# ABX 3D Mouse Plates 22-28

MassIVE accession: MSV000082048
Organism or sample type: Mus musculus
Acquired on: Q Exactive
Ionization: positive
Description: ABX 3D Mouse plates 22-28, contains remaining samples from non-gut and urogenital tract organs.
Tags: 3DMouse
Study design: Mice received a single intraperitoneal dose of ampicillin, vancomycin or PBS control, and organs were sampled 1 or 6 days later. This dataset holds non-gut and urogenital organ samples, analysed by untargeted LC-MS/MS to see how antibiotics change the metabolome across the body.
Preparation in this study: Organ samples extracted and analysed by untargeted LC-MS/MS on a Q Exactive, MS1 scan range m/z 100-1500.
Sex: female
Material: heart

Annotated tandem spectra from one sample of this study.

add_spectrum(Id=1, SelectedIonMz=330.2267, PrecursorCharge="1+", RetentionTimeS=210, masses=[109.1010, 330.2268, 127.1113, 85.0282, 67.0547, 60.0811, 145.0492, 271.1550, 183.2068, 163.2068, 210.2166, 171.0255, 76.8897, 55.0545], heights=[100, 80, 45, 33, 11, 8, 7, 7, 6, 5, 5, 5, 5, 4], label=["C8H13+", "C17H32NO5+ precursor", "C8H15O+", "C4H5O2+", "C5H7+", "C3H10N+", "C6H9O4+", "", "", "", "", "", "", "C4H7+"])
Composition C17H32NO5+; not identified further. Estimated probability 1.00.

add_spectrum(Id=2, SelectedIonMz=104.1068, PrecursorCharge="1+", RetentionTimeS=212, masses=[104.1068, 60.0811, 97.0075, 78.9971, 58.0655, 60.9868, 99.0031], heights=[100, 19, 12, 3, 2, 2, 1], label=["C5H14NO+ precursor", "C3H10N+ protonated trimethylamine", "", "", "C3H8N+ dimethyliminium", "", ""])
[M]+ of C5H14NO: Choline, C[N+](C)(C)CCO. Class: Organonitrogen compounds. Estimated probability 0.95.
Candidates for C5H14NO [M]+, with the chance of each: Choline, C[N+](C)(C)CCO, p=95%; something else, p=5%

add_spectrum(Id=3, SelectedIonMz=137.0959, PrecursorCharge="1+", RetentionTimeS=214, masses=[137.0962, 81.0700, 67.0544, 93.0698, 91.0542, 109.1009, 79.0543, 109.0646, 95.0491, 132.9584, 95.0854, 81.0335, 114.9705, 119.9506, 71.8911, 83.9854, 56.9651], heights=[100, 51, 47, 34, 34, 28, 28, 26, 13, 13, 12, 10, 9, 7, 6, 6, 5], label=["C9H13O+ precursor", "C6H9+ loss of C3H4O", "C5H7+ loss of C4H6O", "C7H9+ loss of C2H4O", "C7H7+ loss of C2H6O", "C8H13+ loss of CO", "C6H7+ loss of C3H6O", "C7H9O+ loss of C2H4", "C6H7O+ loss of C3H6", "", "C7H11+ loss of C2H2O", "C5H5O+ loss of C4H8", "", "", "", "", ""])
Composition C9H13O+; not identified further. Estimated probability 1.00.

add_spectrum(Id=4, SelectedIonMz=311.0800, PrecursorCharge="1+", RetentionTimeS=215, masses=[156.0766, 311.0798, 156.0111, 108.0442, 245.1027, 218.0228, 68.0498, 155.0686, 92.0493, 230.0793], heights=[100, 97, 85, 48, 20, 14, 8, 7, 6, 5], label=["C6H10N3O2+", "C12H15N4O4S+ precursor", "C6H6NO2S+", "C6H6NO+", "C12H13N4O2+ loss of H2O2S", "C6H8N3O4S+ loss of C6H7N", "", "", "C6H6N+", ""])
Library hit: Sulfadimethoxine; C12H14N4O4S; [M+H]+; COc1cc(NS(=O)(=O)c2ccc(N)cc2)nc(OC)n1. Ambiguous: Sulfadoxine (COc1ncnc(NS(=O)(=O)c2ccc(N)cc2)c1OC) fits too. (Benzene and substituted derivatives)

add_spectrum(Id=5, SelectedIonMz=189.1271, PrecursorCharge="1+", RetentionTimeS=216, masses=[189.1271, 119.0854, 171.1165, 105.0698, 145.1011, 143.0855, 129.0697, 161.1320, 147.0800, 91.0542, 133.1005, 117.0698, 147.1165, 133.0649, 131.0853, 161.0961, 123.0803, 93.0700, 128.0620, 81.0336, 67.0544, 81.0700], heights=[100, 28, 27, 24, 24, 19, 17, 17, 15, 15, 14, 11, 11, 11, 10, 10, 5, 5, 4, 4, 4, 4], label=["C13H17O+ precursor", "C9H11+ loss of C4H6O", "C13H15+ loss of H2O", "C8H9+ loss of C5H8O", "C11H13+ loss of C2H4O", "C11H11+ loss of C2H6O", "C10H9+ loss of C3H8O", "C12H17+ loss of CO", "C10H11O+ loss of C3H6", "C7H7+ loss of C6H10O", "C10H13+ loss of C3H4O", "C9H9+ loss of C4H8O", "C11H15+ loss of C2H2O", "C9H9O+ loss of C4H8", "C10H11+ loss of C3H6O", "C11H13O+ loss of C2H4", "C8H11O+ loss of C5H6", "C7H9+ loss of C6H8O", "", "C5H5O+", "C5H7+", "C6H9+"])
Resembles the [M+H-2H2O]+ spectrum of Dihydrojasmonic Acid (CCCCCC1C(=O)CCC1CC(=O)O, m/z 177.1274); the precursor differs by +C. That gives C13H17O+. The link is tentative.

add_spectrum(Id=6, SelectedIonMz=135.0802, PrecursorCharge="1+", RetentionTimeS=217, masses=[135.0802, 79.0543, 55.0182, 93.0697, 107.0853, 107.0488, 117.0695, 91.0540, 105.0695, 115.0540, 106.0729, 55.9349, 67.0543, 80.0576, 53.0390, 96.0136], heights=[100, 23, 22, 12, 12, 9, 7, 6, 2, 2, 1, 1, 1, 1, 1, 1], label=["C9H11O+ precursor", "C6H7+ loss of C3H4O", "C3H3O+ loss of C6H8", "C7H9+ loss of C2H2O", "C8H11+ loss of CO", "C7H7O+ loss of C2H4", "C9H9+ loss of H2O", "C7H7+ loss of C2H4O", "C8H9+ loss of CH2O", "", "", "", "C5H7+ loss of C4H4O", "", "C4H5+ loss of C5H6O", ""])
Composition C9H11O+; not identified further. Estimated probability 0.99.

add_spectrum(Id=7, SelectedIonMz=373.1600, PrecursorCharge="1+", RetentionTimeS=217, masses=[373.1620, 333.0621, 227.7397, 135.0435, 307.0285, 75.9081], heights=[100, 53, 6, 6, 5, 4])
No annotation.

add_spectrum(Id=8, SelectedIonMz=151.0752, PrecursorCharge="1+", RetentionTimeS=219, masses=[151.0751, 105.0698, 95.0491, 109.0645, 123.0802, 133.0645, 81.0699, 128.0192, 95.0854, 91.0540, 79.0542, 67.0545, 93.0697, 100.0244, 81.0335, 128.9860, 119.0855, 56.9652, 55.0183, 134.0693, 83.0494, 118.0333], heights=[100, 52, 44, 39, 36, 35, 19, 16, 16, 12, 10, 6, 5, 5, 5, 4, 4, 4, 4, 3, 3, 3], label=["C9H11O2+ precursor", "C8H9+ loss of CH2O2", "C6H7O+ loss of C3H4O", "C7H9O+ loss of C2H2O", "C8H11O+ loss of CO", "C9H9O+ loss of H2O", "C6H9+ loss of C3H2O2", "", "C7H11+ loss of C2O2", "C7H7+ loss of C2H4O2", "C6H7+ loss of C3H4O2", "C5H7+ loss of C4H4O2", "C7H9+ loss of C2H2O2", "", "C5H5O+ loss of C4H6O", "", "", "", "C3H3O+ loss of C6H8O", "", "C5H7O+ loss of C4H4O", ""])
Composition C9H11O2+; not identified further. Estimated probability 1.00.

add_spectrum(Id=9, SelectedIonMz=175.1114, PrecursorCharge="1+", RetentionTimeS=222, masses=[175.1116, 119.0855, 129.0697, 105.0700, 91.0542, 147.0802, 157.1011, 131.0850, 133.1010, 147.1165, 133.0646, 107.0489, 125.0023, 132.0801, 55.0183, 117.0701, 79.0543, 57.9273, 67.0548], heights=[100, 23, 22, 20, 19, 15, 15, 14, 14, 13, 13, 5, 4, 4, 4, 3, 3, 3, 3], label=["C12H15O+ precursor", "C9H11+ loss of C3H4O", "C10H9+ loss of C2H6O", "C8H9+ loss of C4H6O", "C7H7+ loss of C5H8O", "C10H11O+ loss of C2H4", "C12H13+ loss of H2O", "C10H11+ loss of C2H4O", "C10H13+ loss of C2H2O", "C11H15+ loss of CO", "C9H9O+ loss of C3H6", "C7H7O+ loss of C5H8", "", "", "C3H3O+", "C9H9+ loss of C3H6O", "C6H7+ loss of C6H8O", "", "C5H7+"])
Composition C12H15O+; not identified further. Estimated probability 1.00.

add_spectrum(Id=10, SelectedIonMz=218.1173, PrecursorCharge="1+", RetentionTimeS=228, masses=[200.1066, 218.1175, 130.0650, 201.1100, 172.1118, 158.0962, 71.0493], heights=[100, 25, 13, 7, 4, 4, 4], label=["C13H14NO+ loss of H2O", "C13H16NO2+ precursor", "C9H8N+ loss of C4H8O2", "", "C12H14N+ loss of CH2O2", "C11H12N+ loss of C2H4O2", "C4H7O+"])
Ion C13H16NO2+, likely [M+H]+ of C13H15NO2; structure open. Estimated probability 0.98.
Candidates for C13H15NO2 [M+H]+, with the chance of each: 4-(1H-indol-3-yl)-3-methylbutanoic acid, CC(CC(=O)O)Cc1c[nH]c2ccccc12, p=15%; 1-hydroxy-1-(1H-indol-3-yl)-3-methylbutan-2-one, CC(C)C(=O)C(O)c1c[nH]c2ccccc12, p=11%; something else, p=74%

add_spectrum(Id=11, SelectedIonMz=472.2104, PrecursorCharge="1+", RetentionTimeS=230, masses=[325.1574, 179.0483, 147.1164, 162.0218, 76.0217, 107.0855, 397.1783, 105.0698, 119.0853, 240.1409, 95.0855, 77.0057, 233.0585, 91.0212, 93.0698, 144.0110, 197.0999, 81.0700, 116.0162, 130.0497, 165.1275, 326.1608], heights=[100, 53, 46, 43, 41, 17, 16, 15, 14, 13, 11, 11, 10, 9, 9, 8, 8, 8, 7, 7, 7, 7], label=["C16H25N2O3S+", "", "C11H15+", "C5H8NO3S+", "C2H6NS+", "C8H11+", "C19H29N2O5S+ loss of C2H5NO2", "C8H9+", "C9H11+", "C13H22NOS+", "C7H11+", "C2H5OS+", "", "C3H7OS+", "C7H9+", "C5H6NO2S+", "C11H17OS+", "C6H9+", "C4H6NOS+", "C5H8NO3+", "C11H17O+", ""])
Ion C21H34N3O7S+, likely [M+H]+ of C21H33N3O7S; structure open. Class: Carboxylic acids and derivatives. Estimated probability 0.92.

add_spectrum(Id=12, SelectedIonMz=353.2314, PrecursorCharge="1+", RetentionTimeS=233, masses=[111.0439, 101.0596, 129.0548, 119.0854, 317.2105, 189.1635, 83.0491, 99.0804, 157.1008, 71.0856, 55.0546, 81.0700, 93.0697, 353.2292, 91.0541, 69.0701, 185.0956, 181.0856, 117.0697, 121.0652, 129.0691, 107.0852], heights=[100, 81, 42, 28, 27, 25, 25, 23, 22, 21, 21, 20, 20, 19, 12, 12, 11, 11, 10, 8, 8, 8], label=["C6H7O2+", "C5H9O2+", "C6H9O3+", "C9H11+", "C20H29O3+ loss of 2 H2O", "C14H21+", "C5H7O+", "C6H11O+", "C12H13+", "C5H11+", "C4H7+", "C6H9+", "C7H9+", "C20H33O5+ precursor", "C7H7+", "C5H9+", "C13H13O+", "C10H13O3+", "C9H9+", "C8H9O+", "C10H9+", "C8H11+"])
Composition C20H33O5+; not identified further. Estimated probability 1.00.

add_spectrum(Id=13, SelectedIonMz=332.2422, PrecursorCharge="1+", RetentionTimeS=234, masses=[85.0284, 332.2426, 145.0493, 60.0811, 291.9093, 135.1160, 144.9367], heights=[100, 57, 9, 6, 4, 4, 4], label=["C4H5O2+", "C17H34NO5+ precursor", "C6H9O4+", "C3H10N+", "", "C10H15+", ""])
Fragments are those of a acylcarnitine. Mass fits CAR 10:0;O, C17H33NO5, as [M+H]+.

add_spectrum(Id=14, SelectedIonMz=269.1740, PrecursorCharge="1+", RetentionTimeS=246, masses=[81.0699, 93.0698, 67.0545, 149.1322, 269.1745, 107.0853, 79.0543, 121.1012, 95.0854, 159.1168, 69.0701, 83.0856, 57.0339, 131.0853, 133.1011, 97.0646, 91.0541, 117.0696, 177.1271, 135.1160, 195.1373, 111.0804], heights=[100, 90, 73, 72, 52, 44, 36, 35, 30, 29, 28, 27, 26, 25, 25, 23, 21, 21, 19, 18, 11, 10], label=["C6H9+", "C7H9+", "C5H7+", "C11H17+", "C15H25O4+ precursor", "C8H11+", "C6H7+", "C9H13+", "C7H11+", "C12H15+", "C5H9+", "C6H11+", "C3H5O+", "C10H11+", "C10H13+", "C6H9O+", "C7H7+", "C9H9+", "C12H17O+ loss of C3H8O3", "C10H15+", "C12H19O2+ loss of C3H6O2", "C7H11O+"])
Composition C15H25O4+; not identified further. Estimated probability 1.00.

add_spectrum(Id=15, SelectedIonMz=229.1432, PrecursorCharge="1+", RetentionTimeS=249, masses=[109.1010, 67.0545, 229.1422, 173.1176, 57.0339, 155.1065, 119.0852, 81.0700, 83.0855], heights=[100, 71, 32, 21, 13, 10, 7, 7, 7], label=["C8H13+", "C5H7+", "C12H21O4+ precursor", "C9H17O3+ loss of C3H4O", "C3H5O+", "C9H15O2+ loss of C3H6O2", "C9H11+", "C6H9+", "C6H11+"])
Ion C12H21O4+, likely [M+H]+ of C12H20O4; structure open. Estimated probability 0.95.

add_spectrum(Id=16, SelectedIonMz=194.1171, PrecursorCharge="1+", RetentionTimeS=252, masses=[194.1171, 135.0438, 58.0655, 81.0699, 107.0488, 136.0470], heights=[100, 64, 19, 4, 3, 3], label=["C11H16NO2+ precursor", "C8H7O2+ loss of C3H9N", "C3H8N+", "C6H9+", "C7H7O+ loss of C4H9NO", ""])
Composition C11H16NO2+; not identified further. Estimated probability 1.00.
Candidates for C11H16NO2 [M]+, with the chance of each: (4-carboxyphenyl)methyl-trimethylazanium, C[N+](C)(C)Cc1ccc(C(=O)O)cc1, p=30%; something else, p=70%

add_spectrum(Id=17, SelectedIonMz=354.2632, PrecursorCharge="1+", RetentionTimeS=253, masses=[294.2420, 354.2658, 276.2320, 277.2151, 81.0700, 119.0859, 97.1011, 93.0699, 209.7529, 109.1013, 295.2463, 105.0690, 91.0543, 99.0807, 71.0858], heights=[100, 31, 23, 19, 16, 6, 6, 5, 5, 5, 5, 5, 4, 4, 4], label=["C18H32NO2+ loss of C2H4O2", "C20H36NO4+ precursor", "C18H30NO+ loss of C2H6O3", "C18H29O2+ loss of C2H7NO2", "C6H9+", "C9H11+", "C7H13+", "C7H9+", "", "C8H13+", "", "C8H9+", "C7H7+", "C6H11O+", "C5H11+"])
Composition C20H36NO4+; not identified further. Estimated probability 1.00.

add_spectrum(Id=18, SelectedIonMz=149.1322, PrecursorCharge="1+", RetentionTimeS=263, masses=[149.1323, 93.0698, 107.0853, 81.0699, 79.0543, 121.1010, 67.0545, 107.0490, 69.0701, 95.0854, 91.0540, 55.0546, 121.0645, 130.9662, 131.0853, 107.9502, 122.0193, 89.9397, 105.0696, 125.9611, 121.0284], heights=[100, 46, 41, 36, 22, 14, 14, 8, 8, 6, 5, 5, 4, 4, 4, 4, 3, 3, 3, 2, 2], label=["C11H17+ precursor", "C7H9+ loss of C4H8", "C8H11+ loss of C3H6", "C6H9+ loss of C5H8", "C6H7+ loss of C5H10", "C9H13+ loss of C2H4", "C5H7+ loss of C6H10", "", "C5H9+ loss of C6H8", "C7H11+ loss of C4H6", "C7H7+ loss of C4H10", "C4H7+ loss of C7H10", "", "", "", "", "", "", "C8H9+ loss of C3H8", "", ""])
Composition C11H17+; not identified further. Estimated probability 1.00.

add_spectrum(Id=19, SelectedIonMz=177.1270, PrecursorCharge="1+", RetentionTimeS=263, masses=[177.1272, 159.1167, 93.0699, 117.0698, 133.1009, 131.0853, 81.0700, 91.0541, 149.1322, 79.0543, 107.0853, 119.0488, 135.0805, 121.1009, 105.0697, 149.0958, 95.0488, 67.0544, 135.1165, 159.0803, 121.0643, 107.0489], heights=[100, 27, 22, 17, 16, 15, 14, 13, 12, 10, 9, 9, 9, 8, 7, 7, 7, 6, 6, 6, 3, 3], label=["C12H17O+ precursor", "C12H15+ loss of H2O", "C7H9+ loss of C5H8O", "C9H9+ loss of C3H8O", "C10H13+ loss of C2H4O", "C10H11+ loss of C2H6O", "C6H9+ loss of C6H8O", "C7H7+ loss of C5H10O", "C11H17+ loss of CO", "C6H7+ loss of C6H10O", "C8H11+ loss of C4H6O", "C8H7O+ loss of C4H10", "C9H11O+ loss of C3H6", "C9H13+ loss of C3H4O", "C8H9+ loss of C4H8O", "C10H13O+ loss of C2H4", "C6H7O+ loss of C6H10", "C5H7+", "C10H15+ loss of C2H2O", "", "C8H9O+ loss of C4H8", "C7H7O+ loss of C5H10"])
Composition C12H17O+; not identified further. Estimated probability 1.00.

add_spectrum(Id=20, SelectedIonMz=295.2259, PrecursorCharge="1+", RetentionTimeS=264, masses=[277.2156, 295.2259, 81.0700, 95.0854, 111.0802, 67.0545, 93.0697, 151.1114, 109.1010, 137.0958, 107.0854, 69.0702, 121.1009, 135.1165, 123.0803, 79.0544, 55.0547, 83.0855, 97.0648, 133.1009, 71.0857, 147.1168], heights=[100, 79, 55, 48, 42, 42, 40, 33, 32, 31, 30, 28, 27, 26, 26, 24, 24, 22, 22, 22, 22, 20], label=["C18H29O2+ loss of H2O", "C18H31O3+ precursor", "C6H9+", "C7H11+", "C7H11O+", "C5H7+", "C7H9+", "C10H15O+", "C8H13+", "C9H13O+", "C8H11+", "C5H9+", "C9H13+", "C10H15+", "C8H11O+", "C6H7+", "C4H7+", "C6H11+", "C6H9O+", "C10H13+", "C5H11+", "C11H15+"])
Composition C18H31O3+; not identified further. Estimated probability 1.00.

add_spectrum(Id=21, SelectedIonMz=109.1010, PrecursorCharge="1+", RetentionTimeS=264, masses=[67.0545, 109.1010, 81.0699, 87.0040, 79.0542, 67.9351, 55.0547], heights=[100, 94, 37, 23, 12, 6, 6], label=["C5H7+ loss of C3H6", "C8H13+ precursor", "C6H9+ loss of C2H4", "", "C6H7+ loss of C2H6", "", "C4H7+ loss of C4H6"])
Composition C8H13+; not identified further. Estimated probability 1.00.

add_spectrum(Id=22, SelectedIonMz=244.2266, PrecursorCharge="1+", RetentionTimeS=264, masses=[226.2164, 244.2265, 100.0756, 227.2191, 86.0599, 220.9066], heights=[100, 46, 21, 6, 5, 4], label=["C14H28NO+ loss of H2O", "C14H30NO2+ precursor", "C5H10NO+", "", "C4H8NO+", ""])
Ion C14H30NO2+, likely [M+H]+ of C14H29NO2; structure open. Estimated probability 0.95.

add_spectrum(Id=23, SelectedIonMz=173.1171, PrecursorCharge="1+", RetentionTimeS=265, masses=[109.1010, 67.0545, 150.0140, 131.0855, 83.0855, 122.0191, 145.1009, 81.0701, 173.1169, 119.0855, 149.9403, 91.0544, 59.0496, 55.0547, 117.0697], heights=[100, 96, 16, 10, 10, 10, 9, 8, 8, 7, 7, 7, 6, 5, 5], label=["C8H13+ loss of CH2O2 + H2O", "C5H7+", "", "", "C6H11+ loss of C3H6O3", "", "", "C6H9+ loss of C3H8O3", "C9H17O3+ precursor", "C9H11+ loss of 3 H2O", "", "C7H7+ loss of C2H10O3", "C3H7O+", "C4H7+", ""])
Composition C9H17O3+; not identified further. Estimated probability 1.00.

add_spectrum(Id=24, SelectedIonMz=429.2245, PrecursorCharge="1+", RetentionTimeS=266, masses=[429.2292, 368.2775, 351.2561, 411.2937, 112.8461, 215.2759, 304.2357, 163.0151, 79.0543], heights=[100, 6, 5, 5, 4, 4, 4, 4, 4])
Unassigned.

add_spectrum(Id=25, SelectedIonMz=158.1535, PrecursorCharge="1+", RetentionTimeS=276, masses=[158.1538, 102.0912, 57.0703, 117.9590], heights=[100, 43, 11, 2], label=["C9H20NO+ precursor", "C5H12NO+ loss of C4H8", "C4H9+", ""])
Ion C9H20NO+, likely [M+H]+ of C9H19NO; structure open. Estimated probability 0.98.
